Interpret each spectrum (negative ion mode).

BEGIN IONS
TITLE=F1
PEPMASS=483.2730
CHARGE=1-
152.996 83 C3H6O5P-
171.007 11
227.033 21
245.043 15
255.233 999 C16H31O2-
256.236 25
483.272 60 C22H44O9P- precursor
END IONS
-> Fragments are those of a lysophosphatidylglycerol. Mass fits LPG 16:0, C22H45O9P, as [M-H]-. Branching and the place of the chain on the backbone are not determined. Observed at 372 s. Collision energy 30.

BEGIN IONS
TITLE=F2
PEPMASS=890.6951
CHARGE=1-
100.933 75
101.024 412 C4H5O3-
113.024 245 C5H5O3-
116.929 83
119.035 385 C4H7O4-
131.035 53 C5H7O4-
143.035 76 C6H7O4-
152.996 106
161.045 37
171.006 182
179.056 89 C6H11O6-
337.349 53 C23H45O-
383.351 87
410.364 308 C25H48NO3-
426.397 31
438.317 33
438.395 999 C27H52NO3-
439.401 42
664.630 43
682.639 212
799.511 68
844.684 78
END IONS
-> Composition C49H96NO12-; not identified further. Observed at 372 s. Collision energy 30.

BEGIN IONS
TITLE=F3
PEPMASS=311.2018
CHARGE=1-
52.003 8
76.053 8
98.939 27
100.933 31
116.928 11
142.929 15
149.097 324 C10H13O-
185.134 9
198.864 9
199.850 10
226.954 22
293.213 11
296.793 9
311.202 999 C21H27O2- precursor
END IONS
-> Ion C21H27O2-, likely [M-H]- of C21H28O2; structure open. Class: Benzene and substituted derivatives. Observed at 372 s. Collision energy 30.
Candidates for C21H28O2 [M-H]-, with the chance of each: 2-[(3,5-diethyl-2-hydroxyphenyl)methyl]-4,6-diethylphenol, CCc1cc(CC)c(O)c(Cc2cc(CC)cc(CC)c2O)c1: 10%; 4-tert-butyl-2-[(5-tert-butyl-2-hydroxyphenyl)methyl]phenol, CC(C)(C)c1ccc(O)c(Cc2cc(C(C)(C)C)ccc2O)c1: 7%; 2-tert-butyl-6-[(3-tert-butyl-2-hydroxyphenyl)methyl]phenol, CC(C)(C)c1cccc(Cc2cccc(C(C)(C)C)c2O)c1O: 5%; 2-tert-butyl-4-[(3-tert-butyl-4-hydroxyphenyl)methyl]phenol, CC(C)(C)c1cc(Cc2ccc(O)c(C(C)(C)C)c2)ccc1O: 4%; Cc1cc(O)c(C(C)C)cc1Cc1cc(C(C)C)c(O)cc1C: 4%; not listed: 70%

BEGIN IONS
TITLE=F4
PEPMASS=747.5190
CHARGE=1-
152.996 133 C3H6O5P-
171.007 25
226.962 14
227.033 18
227.202 18
253.217 39
255.233 999 C16H31O2-
256.236 68
257.241 14
267.233 20
271.229 38
279.233 44 C18H31O2-
280.236 43
281.249 970 C18H33O2-
282.253 37
283.264 51 C18H35O2-
417.241 20
465.259 17
483.270 18
491.279 19
509.288 16
747.519 147 C40H76O10P- precursor
END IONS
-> Level 3: PG 16:0_18:1 | C40H77O10P | [M-H]-. Double-bond positions are not determined. Observed at 372 s. Collision energy 30.

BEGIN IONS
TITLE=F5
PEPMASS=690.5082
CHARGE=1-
78.959 11
116.928 28
152.996 135 C3H6O5P-
241.218 62 C15H29O2-
255.233 999 C16H31O2-
256.235 35
283.262 10
355.321 30
398.365 21
410.363 15
434.267 65 C21H41NO6P-
452.278 13
654.603 185
690.508 244 C37H73NO8P- precursor
END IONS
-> Composition C37H73NO8P-; not identified further. Class: Glycerophospholipids. Observed at 372 s. Collision energy 30.

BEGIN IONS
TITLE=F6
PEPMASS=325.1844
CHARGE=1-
116.928 9
149.097 19 C10H13O-
175.113 6 C12H15O-
325.183 999 C18H29O3S- precursor
END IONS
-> Composition C18H29O3S-; not identified further. Observed at 373 s. Collision energy 30.

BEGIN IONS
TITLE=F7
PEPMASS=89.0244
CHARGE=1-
41.003 20 C2HO- (CH4O2 lost)
43.019 121 C2H3O- (CH2O2 lost)
59.014 26 C2H3O2- (CH2O lost)
71.014 14 C3H3O2- (H2O lost)
87.009 6
89.024 999 C3H5O3- precursor
END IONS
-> Composition C3H5O3-; not identified further. May be an in-source fragment. Observed at 373 s. Collision energy 30.

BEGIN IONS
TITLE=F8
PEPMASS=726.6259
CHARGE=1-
255.234 16
265.218 17
267.234 37
282.245 12
284.261 15
316.286 12
335.333 25
337.348 15
380.353 28
381.337 152 C24H45O3-
382.370 17
383.353 97 C24H47O3-
406.371 15
424.379 106 C26H50NO3-
426.395 67 C26H52NO3-
436.379 91 C27H50NO3-
438.396 56 C27H52NO3-
644.601 19
662.607 30
680.620 999 C42H82NO5- (CH2O2 lost)
681.623 106
726.617 25
END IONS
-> Composition C43H84NO7-; not identified further. Observed at 374 s. Collision energy 30.

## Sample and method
Source: Lacticaseibacillus casei
Acquired on: Thermo Orbitrap Exploris 120
Genotype: wild type
Material: bacterial cells
Medium: MRS
Treatment: hydrogen peroxide oxidative stress
Time: 2 hours
Method: negative ion mode, reversed phase
Dose: 1.5 mM
Study: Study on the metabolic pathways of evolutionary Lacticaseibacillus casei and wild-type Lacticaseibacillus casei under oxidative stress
